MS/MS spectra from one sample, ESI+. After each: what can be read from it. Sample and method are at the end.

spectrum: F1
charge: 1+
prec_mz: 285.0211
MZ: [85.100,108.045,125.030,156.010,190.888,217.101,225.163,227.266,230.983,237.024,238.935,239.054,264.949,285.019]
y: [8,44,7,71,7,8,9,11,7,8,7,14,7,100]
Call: [M+H]+ of C10H9ClN4O2S: Sulfaclozine, Nc1ccc(S(=O)(=O)Nc2cncc(Cl)n2)cc1, or an isomer much like it. (p = 0.92). Elutes at 138 s.
Annotated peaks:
- m/z 285.019 C10H10ClN4O2S+ precursor
- m/z 108.045 C6H6NO+
Candidates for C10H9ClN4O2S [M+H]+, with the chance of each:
- Sulfaclozine, Nc1ccc(S(=O)(=O)Nc2cncc(Cl)n2)cc1 0.33
- Sulfachloropyridazine, Nc1ccc(S(=O)(=O)Nc2ccc(Cl)nn2)cc1 0.19
- other 0.48

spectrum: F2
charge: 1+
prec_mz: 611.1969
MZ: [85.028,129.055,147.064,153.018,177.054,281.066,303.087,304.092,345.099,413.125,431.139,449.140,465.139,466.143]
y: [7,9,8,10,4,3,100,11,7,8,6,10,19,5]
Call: [M+H]+ of C28H34O15: Neohesperidin, COc1ccc(C2CC(=O)c3c(O)cc(OC4OC(CO)C(O)C(O)C4OC4OC(C)C(O)C(O)C4O)cc3O2)cc1O, or an isomer much like it. Class: Flavonoids. (p = 0.96). Elutes at 166 s.
Annotated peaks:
- m/z 465.139 C22H25O11+
- m/z 449.140 C22H25O10+
- m/z 431.139 C15H27O14+
- m/z 345.099 C11H21O12+
- m/z 303.087 C16H15O6+
- m/z 177.054 C10H9O3+
- m/z 153.018 C7H5O4+
- m/z 147.064 C6H11O4+
- m/z 129.055 C6H9O3+
- m/z 85.028 C4H5O2+
Candidates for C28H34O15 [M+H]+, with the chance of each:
- Hesperidin, COc1ccc(C2CC(=O)c3c(O)cc(OC4OC(COC5OC(C)C(O)C(O)C5O)C(O)C(O)C4O)cc3O2)cc1O 0.30
- Neohesperidin, COc1ccc(C2CC(=O)c3c(O)cc(OC4OC(CO)C(O)C(O)C4OC4OC(C)C(O)C(O)C4O)cc3O2)cc1O 0.15
- other 0.55

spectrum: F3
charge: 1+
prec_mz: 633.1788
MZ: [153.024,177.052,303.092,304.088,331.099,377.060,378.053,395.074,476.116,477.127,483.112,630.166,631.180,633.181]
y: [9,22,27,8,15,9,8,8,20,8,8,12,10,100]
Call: [M+Na]+ of C28H34O15: COc1cc(C2CC(=O)c3c(O)cc(OC4OC(CO)C(O)C(O)C4OC4OC(C)C(O)C(O)C4O)cc3O2)ccc1O, or an isomer much like it. (p = 0.93). Elutes at 166 s.
Annotated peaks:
- m/z 633.181 C28H34NaO15+ precursor
- m/z 395.074 C19H16NaO8+
- m/z 377.060 C19H14NaO7+
- m/z 303.092 C9H19O11+
- m/z 177.052 C8H10NaO3+
Candidates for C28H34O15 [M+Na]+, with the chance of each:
- Hesperidin, COc1ccc(C2CC(=O)c3c(O)cc(OC4OC(COC5OC(C)C(O)C(O)C5O)C(O)C(O)C4O)cc3O2)cc1O 0.28
- COc1cc(C2CC(=O)c3c(O)cc(OC4OC(CO)C(O)C(O)C4OC4OC(C)C(O)C(O)C4O)cc3O2)ccc1O 0.11
- Clematin, COc1cc(C2CC(=O)c3c(O)cc(OC4OC(COC5OC(C)C(O)C(O)C5O)C(O)C(O)C4O)cc3O2)ccc1O 0.09
- Neohesperidin, COc1ccc(C2CC(=O)c3c(O)cc(OC4OC(CO)C(O)C(O)C4OC4OC(C)C(O)C(O)C4O)cc3O2)cc1O 0.05
- COc1ccc(C=CC(=O)c2c(O)cc(OC3OC(CO)C(O)C(O)C3OC3OC(C)C(O)C(O)C3O)cc2O)cc1O 0.03
- other 0.44

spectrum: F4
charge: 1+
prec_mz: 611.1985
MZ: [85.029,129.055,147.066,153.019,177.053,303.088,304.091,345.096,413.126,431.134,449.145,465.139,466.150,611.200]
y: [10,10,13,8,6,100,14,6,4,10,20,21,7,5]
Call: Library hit: Hesperidin; C28H34O15; [M+H]+; COc1ccc(C2CC(=O)c3c(O)cc(OC4OC(COC5OC(C)C(O)C(O)C5O)C(O)C(O)C4O)cc3O2)cc1O. Ambiguous: Neohesperidin (COc1ccc(C2CC(=O)c3c(O)cc(OC4OC(CO)C(O)C(O)C4OC4OC(C)C(O)C(O)C4O)cc3O2)cc1O) fits too. Belongs to Phenylpropanoids and polyketides > Flavonoids. Elutes at 167 s.
Annotated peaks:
- m/z 611.200 C28H35O15+ precursor
- m/z 465.139 C22H25O11+
- m/z 449.145 C22H25O10+
- m/z 431.134 C22H23O9+
- m/z 413.126 C15H25O13+
- m/z 345.096 C18H17O7+
- m/z 303.088 C16H15O6+
- m/z 177.053 C10H9O3+
- m/z 153.019 C7H5O4+
- m/z 147.066 C6H11O4+
- m/z 129.055 C6H9O3+
- m/z 85.029 C4H5O2+

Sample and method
Sample origin: Citrus sinensis
MS platform: maXis 4G
Material: leaf
Extract: ethanol
Strain: Valencia orange
Study: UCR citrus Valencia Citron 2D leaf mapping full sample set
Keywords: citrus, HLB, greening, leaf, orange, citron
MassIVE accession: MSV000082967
